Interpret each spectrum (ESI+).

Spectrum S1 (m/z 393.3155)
57.0703=170 [C4H9+];
69.0701=391 [C5H9+];
81.0699=206 [C6H9+];
83.0856=207 [C6H11+];
95.0854=287 [C7H11+];
109.1010=212 [C8H13+];
209.1319=175 [C16H17+];
227.1429=201 [C16H19O+];
251.1793=170 [C19H23+];
291.2103=149 [C22H27+];
309.2208=184 [C22H29O+ (C6H12 lost)];
335.2728=161 [C25H35+ (C3H6O lost)];
375.3044=393 [C28H39+ (H2O lost)];
393.3147=999 [C28H41O+ precursor]
Assignment: Ion formula C28H41O+; adduct and structure open. Observed at 7.9 min.

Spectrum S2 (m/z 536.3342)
104.1070=700 [C5H14NO+];
110.0712=227;
154.8093=176;
187.8423=180;
216.1016=253 [C13H14NO2+];
232.1072=327 [C12H17NaO3+•];
392.3309=343 [C28H42N+];
438.1150=173;
440.4348=209;
458.3018=936 [C29H41NNaO2+ (C2H6O3 lost)];
474.3334=315 [C30H45NNaO2+ (CH2O3 lost)];
476.3093=204;
478.3407=999 [C30H47NaO3+•];
492.3421=223
Assignment: Ion formula C31H47NNaO5+; adduct and structure open. This ion alone may not settle the call. Observed at 7.9 min.

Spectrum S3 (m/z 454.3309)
95.0855=59 [C7H11+];
109.1009=43 [C8H13+];
152.0705=267 [C8H10NO2+];
166.0862=117 [C9H12NO2+];
178.0862=113 [C10H12NO2+];
180.1022=82 [C10H14NO2+];
192.1018=59 [C11H14NO2+];
205.1951=111 [C15H25+];
216.1013=67 [C13H14NO2+];
220.1332=51 [C13H18NO2+];
230.1174=108 [C14H16NO2+];
234.1120=153 [C13H16NO3+];
436.3265=162;
454.3314=999 [C29H44NO3+ precursor]
Assignment: Ion formula C29H44NO3+; adduct and structure open. Observed at 7.9 min.

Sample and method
Source given for the study: environmental samples
Instrument: Q Exactive
Method: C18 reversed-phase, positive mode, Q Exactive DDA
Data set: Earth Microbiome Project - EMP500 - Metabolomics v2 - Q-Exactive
